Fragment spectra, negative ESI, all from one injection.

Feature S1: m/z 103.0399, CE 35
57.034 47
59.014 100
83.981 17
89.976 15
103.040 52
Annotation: Composition C4H7O3-; not identified further. Elutes at 3.4 min.
Peak assignments: 57.034 = C3H5O- (loss of CH2O2); 59.014 = C2H3O2- (loss of C2H4O); 103.040 = precursor

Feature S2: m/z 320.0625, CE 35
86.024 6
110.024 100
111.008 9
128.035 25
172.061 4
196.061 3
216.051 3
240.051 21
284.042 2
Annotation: Ion C11H14NO10-, likely [M-H]- of C11H15NO10; structure open. Likely class: Carboxylic acids and derivatives. Elutes at 3.2 min.
Peak assignments: 86.024 = C3H4NO2-; 110.024 = C5H4NO2-; 111.008 = C5H3O3-; 128.035 = C5H6NO3-; 240.051 = C10H10NO6- (loss of CH4O4)
Candidates for C11H15NO10 [M-H]-, with the chance of each: 0.47 O=C(O)CCC(NC(=O)CC(O)(CC(=O)O)C(=O)O)C(=O)O; 0.30 O=C(O)CCC(NC(=O)C(O)(CC(=O)O)CC(=O)O)C(=O)O; 0.23 none of these

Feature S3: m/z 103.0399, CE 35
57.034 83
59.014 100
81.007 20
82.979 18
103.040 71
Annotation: Composition C4H7O3-; not identified further. Elutes at 3.3 min.
Peak assignments: 57.034 = C3H5O- (loss of CH2O2); 59.014 = C2H3O2- (loss of C2H4O); 103.040 = precursor

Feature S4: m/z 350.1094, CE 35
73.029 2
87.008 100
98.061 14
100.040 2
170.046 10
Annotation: Ion C13H20NO10-, likely [M-H]- of C13H21NO10; structure open. Likely class: Organooxygen compounds. Elutes at 3.4 min.
Peak assignments: 87.008 = C3H3O3-; 98.061 = C5H8NO-; 170.046 = C7H8NO4-
Candidates for C13H21NO10 [M-H]-, with the chance of each: 0.47 N-Acetyl-9-O-acetylneuraminic acid, CC(=O)NC1C(O)CC(O)(C(=O)O)OC1C(O)C(O)COC(C)=O; 0.10 7-O-Acetyl-N-acetylneuraminic acid, CC(=O)NC1C(O)CC(O)(C(=O)O)OC1C(OC(C)=O)C(O)CO; 0.05 CC(=O)NC(C(O)CC(=O)C(=O)O)C(O)C(O)C(O)COC(C)=O; 0.04 CC(=O)NC1C(O)CC(O)(C(=O)O)OC1C(O)C(CO)OC(C)=O; 0.03 CC(=O)NC1C(OC(C)=O)CC(O)(C(=O)O)OC1C(O)C(O)CO; 0.31 none of these

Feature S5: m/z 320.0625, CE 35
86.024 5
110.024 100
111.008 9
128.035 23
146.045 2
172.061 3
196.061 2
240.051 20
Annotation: Ion C11H14NO10-, likely [M-H]- of C11H15NO10; structure open. Likely class: Carboxylic acids and derivatives. Elutes at 3.3 min.
Peak assignments: 86.024 = C3H4NO2-; 110.024 = C5H4NO2-; 111.008 = C5H3O3-; 128.035 = C5H6NO3-; 240.051 = C10H10NO6- (loss of CH4O4)
Candidates for C11H15NO10 [M-H]-, with the chance of each: 0.47 O=C(O)CCC(NC(=O)CC(O)(CC(=O)O)C(=O)O)C(=O)O; 0.30 O=C(O)CCC(NC(=O)C(O)(CC(=O)O)CC(=O)O)C(=O)O; 0.23 none of these

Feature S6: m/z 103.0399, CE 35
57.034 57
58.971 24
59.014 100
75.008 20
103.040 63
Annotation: Composition C4H7O3-; not identified further. Elutes at 3.2 min.
Peak assignments: 57.034 = C3H5O- (loss of CH2O2); 59.014 = C2H3O2- (loss of C2H4O); 75.008 = C2H3O3- (loss of C2H4); 103.040 = precursor

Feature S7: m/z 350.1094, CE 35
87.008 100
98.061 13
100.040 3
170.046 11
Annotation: Ion C13H20NO10-, likely [M-H]- of C13H21NO10; structure open. Likely class: Organooxygen compounds. Elutes at 3.2 min.
Peak assignments: 87.008 = C3H3O3-; 98.061 = C5H8NO-; 170.046 = C7H8NO4-
Candidates for C13H21NO10 [M-H]-, with the chance of each: 0.47 N-Acetyl-9-O-acetylneuraminic acid, CC(=O)NC1C(O)CC(O)(C(=O)O)OC1C(O)C(O)COC(C)=O; 0.10 7-O-Acetyl-N-acetylneuraminic acid, CC(=O)NC1C(O)CC(O)(C(=O)O)OC1C(OC(C)=O)C(O)CO; 0.05 CC(=O)NC(C(O)CC(=O)C(=O)O)C(O)C(O)C(O)COC(C)=O; 0.04 CC(=O)NC1C(O)CC(O)(C(=O)O)OC1C(O)C(CO)OC(C)=O; 0.03 CC(=O)NC1C(OC(C)=O)CC(O)(C(=O)O)OC1C(O)C(O)CO; 0.31 none of these

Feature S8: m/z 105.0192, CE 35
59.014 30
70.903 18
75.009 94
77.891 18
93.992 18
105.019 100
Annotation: Composition C3H5O4-; not identified further. Elutes at 3.3 min.
Peak assignments: 59.014 = C2H3O2- (loss of CH2O2); 75.009 = C2H3O3- (loss of CH2O); 105.019 = precursor

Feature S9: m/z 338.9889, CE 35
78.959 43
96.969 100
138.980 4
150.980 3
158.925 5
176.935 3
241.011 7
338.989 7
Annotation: Ion C6H13O12P2-, likely [M-H]- of C6H14O12P2; structure open. Elutes at 3.4 min.
Peak assignments: 78.959 = O3P-; 96.969 = H2O4P-; 241.011 = C6H10O8P- (loss of H3PO4); 338.989 = precursor
Candidates for C6H14O12P2 [M-H]-, with the chance of each: 0.30 Fosfructose, O=P(O)(O)OCC1OC(O)(COP(=O)(O)O)C(O)C1O; 0.14 1,6-di-O-phosphono-fructose, O=C(COP(=O)(O)O)C(O)C(O)C(O)COP(=O)(O)O; 0.13 Fructose 2,6-bisphosphate, O=P(O)(O)OCC1OC(CO)(OP(=O)(O)O)C(O)C1O; 0.43 none of these

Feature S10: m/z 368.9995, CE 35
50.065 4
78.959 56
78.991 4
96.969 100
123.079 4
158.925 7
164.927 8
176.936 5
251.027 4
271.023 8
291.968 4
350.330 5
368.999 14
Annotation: Ion C7H15O13P2-, likely [M-H]- of C7H16O13P2; structure open. Likely class: Organooxygen compounds. Elutes at 3.3 min.
Peak assignments: 78.959 = O3P-; 96.969 = H2O4P-; 271.023 = C7H12O9P- (loss of H3PO4); 368.999 = precursor
Candidates for C7H16O13P2 [M-H]-, with the chance of each: 0.15 sedoheptulose 1,7-bisphosphate, O=C(COP(=O)(O)O)C(O)C(O)C(O)C(O)COP(=O)(O)O; 0.09 O=P(O)(O)OCC1OC(O)(COP(=O)(O)O)C(O)C(O)C1O (in silico); 0.06 O=C(CO)C(O)C(O)C(O)C(O)COP(=O)(O)OP(=O)(O)O; 0.04 glycero-manno-heptose 1,7-bisphosphate, O=P(O)(O)OCC(O)C1OC(OP(=O)(O)O)C(O)C(O)C1O; 0.66 none of these

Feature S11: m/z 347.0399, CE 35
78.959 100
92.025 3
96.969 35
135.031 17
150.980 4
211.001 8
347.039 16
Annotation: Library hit: Inosine-5'-monophosphate; C10H13N4O8P; [M-H]-; O=c1[nH]cnc2c1ncn2C1OC(COP(=O)(O)O)C(O)C1O. Isomers are not excluded. (Nucleosides, nucleotides, and analogues / Purine nucleotides). Elutes at 3.2 min.
Peak assignments: 78.959 = O3P- metaphosphate; 92.025 = C4H2N3-; 96.969 = H2O4P- dihydrogen phosphate; 135.031 = C5H3N4O- (piece *n1cnc2c(=O)[nH]cnc21); 150.980 = C3H4O5P-; 211.001 = C5H8O7P- (piece *C1OC(COP(=O)(O)O)C(O)C1O); 347.039 = precursor

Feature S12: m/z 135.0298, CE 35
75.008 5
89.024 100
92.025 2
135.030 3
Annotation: Composition C4H7O5-; not identified further. Elutes at 3.4 min.
Peak assignments: 75.008 = C2H3O3- (loss of C2H4O2); 89.024 = C3H5O3- (loss of CH2O2); 135.030 = precursor

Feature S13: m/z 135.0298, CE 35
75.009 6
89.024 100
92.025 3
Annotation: Composition C4H7O5-; not identified further. Elutes at 3.3 min.
Peak assignments: 75.009 = C2H3O3- (loss of C2H4O2); 89.024 = C3H5O3- (loss of CH2O2)

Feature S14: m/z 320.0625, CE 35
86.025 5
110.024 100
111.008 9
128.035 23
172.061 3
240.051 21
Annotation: Ion C11H14NO10-, likely [M-H]- of C11H15NO10; structure open. Likely class: Carboxylic acids and derivatives. Elutes at 3.4 min.
Peak assignments: 86.025 = C3H4NO2-; 110.024 = C5H4NO2-; 111.008 = C5H3O3-; 128.035 = C5H6NO3-; 240.051 = C10H10NO6- (loss of CH4O4)
Candidates for C11H15NO10 [M-H]-, with the chance of each: 0.47 O=C(O)CCC(NC(=O)CC(O)(CC(=O)O)C(=O)O)C(=O)O; 0.30 O=C(O)CCC(NC(=O)C(O)(CC(=O)O)CC(=O)O)C(=O)O; 0.23 none of these

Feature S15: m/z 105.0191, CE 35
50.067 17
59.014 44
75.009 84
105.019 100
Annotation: Composition C3H5O4-; not identified further. Elutes at 3.2 min.
Peak assignments: 59.014 = C2H3O2- (loss of CH2O2); 75.009 = C2H3O3- (loss of CH2O); 105.019 = precursor

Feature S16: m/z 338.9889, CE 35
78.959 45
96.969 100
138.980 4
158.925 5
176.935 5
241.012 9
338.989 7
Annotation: Ion C6H13O12P2-, likely [M-H]- of C6H14O12P2; structure open. Likely class: Organooxygen compounds. Elutes at 3.3 min.
Peak assignments: 78.959 = O3P-; 96.969 = H2O4P-; 138.980 = C2H4O5P-; 241.012 = C6H10O8P- (loss of H3PO4); 338.989 = precursor
Candidates for C6H14O12P2 [M-H]-, with the chance of each: 0.30 Fosfructose, O=P(O)(O)OCC1OC(O)(COP(=O)(O)O)C(O)C1O; 0.14 1,6-di-O-phosphono-fructose, O=C(COP(=O)(O)O)C(O)C(O)C(O)COP(=O)(O)O; 0.13 Fructose 2,6-bisphosphate, O=P(O)(O)OCC1OC(CO)(OP(=O)(O)O)C(O)C1O; 0.43 none of these

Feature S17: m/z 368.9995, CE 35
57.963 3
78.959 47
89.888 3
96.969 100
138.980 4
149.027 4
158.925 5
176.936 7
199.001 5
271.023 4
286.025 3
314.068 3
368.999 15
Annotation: Ion C7H15O13P2-, likely [M-H]- of C7H16O13P2; structure open. Likely class: Organooxygen compounds. Elutes at 3.5 min.
Peak assignments: 78.959 = O3P-; 96.969 = H2O4P-; 138.980 = C2H4O5P-; 199.001 = C4H8O7P-; 368.999 = precursor
Candidates for C7H16O13P2 [M-H]-, with the chance of each: 0.15 sedoheptulose 1,7-bisphosphate, O=C(COP(=O)(O)O)C(O)C(O)C(O)C(O)COP(=O)(O)O; 0.09 O=P(O)(O)OCC1OC(O)(COP(=O)(O)O)C(O)C(O)C1O (in silico); 0.06 O=C(CO)C(O)C(O)C(O)C(O)COP(=O)(O)OP(=O)(O)O; 0.04 glycero-manno-heptose 1,7-bisphosphate, O=P(O)(O)OCC(O)C1OC(OP(=O)(O)O)C(O)C(O)C1O; 0.66 none of these

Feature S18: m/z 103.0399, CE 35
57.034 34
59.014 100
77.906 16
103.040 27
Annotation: Composition C4H7O3-; not identified further. Elutes at 3.5 min.
Peak assignments: 57.034 = C3H5O- (loss of CH2O2); 59.014 = C2H3O2- (loss of C2H4O); 103.040 = precursor

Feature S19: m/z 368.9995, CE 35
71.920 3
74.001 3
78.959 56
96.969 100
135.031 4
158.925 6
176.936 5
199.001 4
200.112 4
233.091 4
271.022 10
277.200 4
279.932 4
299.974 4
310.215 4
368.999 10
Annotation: Ion C7H15O13P2-, likely [M-H]- of C7H16O13P2; structure open. Likely class: Organooxygen compounds. Elutes at 3.4 min.
Peak assignments: 78.959 = O3P-; 96.969 = H2O4P-; 199.001 = C4H8O7P-; 271.022 = C7H12O9P- (loss of H3PO4); 368.999 = precursor
Candidates for C7H16O13P2 [M-H]-, with the chance of each: 0.15 sedoheptulose 1,7-bisphosphate, O=C(COP(=O)(O)O)C(O)C(O)C(O)C(O)COP(=O)(O)O; 0.09 O=P(O)(O)OCC1OC(O)(COP(=O)(O)O)C(O)C(O)C1O (in silico); 0.06 O=C(CO)C(O)C(O)C(O)C(O)COP(=O)(O)OP(=O)(O)O; 0.04 glycero-manno-heptose 1,7-bisphosphate, O=P(O)(O)OCC(O)C1OC(OP(=O)(O)O)C(O)C(O)C1O; 0.66 none of these

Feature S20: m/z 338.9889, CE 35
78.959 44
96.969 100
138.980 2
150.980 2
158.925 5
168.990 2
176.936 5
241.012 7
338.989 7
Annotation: Ion C6H13O12P2-, likely [M-H]- of C6H14O12P2; structure open. Likely class: Organooxygen compounds. Elutes at 3.2 min.
Peak assignments: 78.959 = O3P-; 96.969 = H2O4P-; 241.012 = C6H10O8P- (loss of H3PO4); 338.989 = precursor
Candidates for C6H14O12P2 [M-H]-, with the chance of each: 0.30 Fosfructose, O=P(O)(O)OCC1OC(O)(COP(=O)(O)O)C(O)C1O; 0.14 1,6-di-O-phosphono-fructose, O=C(COP(=O)(O)O)C(O)C(O)C(O)COP(=O)(O)O; 0.13 Fructose 2,6-bisphosphate, O=P(O)(O)OCC1OC(CO)(OP(=O)(O)O)C(O)C1O; 0.43 none of these

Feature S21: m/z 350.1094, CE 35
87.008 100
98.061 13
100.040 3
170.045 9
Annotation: Ion C13H20NO10-, likely [M-H]- of C13H21NO10; structure open. Likely class: Organooxygen compounds. Elutes at 3.3 min.
Peak assignments: 87.008 = C3H3O3-; 98.061 = C5H8NO-; 170.045 = C7H8NO4-
Candidates for C13H21NO10 [M-H]-, with the chance of each: 0.47 N-Acetyl-9-O-acetylneuraminic acid, CC(=O)NC1C(O)CC(O)(C(=O)O)OC1C(O)C(O)COC(C)=O; 0.10 7-O-Acetyl-N-acetylneuraminic acid, CC(=O)NC1C(O)CC(O)(C(=O)O)OC1C(OC(C)=O)C(O)CO; 0.05 CC(=O)NC(C(O)CC(=O)C(=O)O)C(O)C(O)C(O)COC(C)=O; 0.04 CC(=O)NC1C(O)CC(O)(C(=O)O)OC1C(O)C(CO)OC(C)=O; 0.03 CC(=O)NC1C(OC(C)=O)CC(O)(C(=O)O)OC1C(O)C(O)CO; 0.31 none of these

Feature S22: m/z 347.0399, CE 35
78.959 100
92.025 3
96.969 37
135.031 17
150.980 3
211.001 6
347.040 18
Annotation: Inosine-5'-monophosphate, C10H13N4O8P, [M-H]-, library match (level 2). SMILES O=c1[nH]cnc2c1ncn2C1OC(COP(=O)(O)O)C(O)C1O. Class: Purine nucleotides. Elutes at 3.4 min.
Peak assignments: 78.959 = O3P- metaphosphate; 92.025 = C4H2N3-; 96.969 = H2O4P- dihydrogen phosphate; 135.031 = C5H3N4O- (piece *n1cnc2c(=O)[nH]cnc21); 150.980 = C3H4O5P-; 211.001 = C5H8O7P- (piece *C1OC(COP(=O)(O)O)C(O)C1O); 347.040 = precursor

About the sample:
Organism: Homo sapiens
Instrument: Thermo Fusion Tribrid Orbitrap
Treatment: before FMT-AID
Clinical group: ulcerative colitis
Material: colon biopsy
Sample metadata: sample source: Biopsy; chromatography: Reversed phase; ACQUITY UPLC CSH C18 (100 x 1 mm, 1.7 um)
Data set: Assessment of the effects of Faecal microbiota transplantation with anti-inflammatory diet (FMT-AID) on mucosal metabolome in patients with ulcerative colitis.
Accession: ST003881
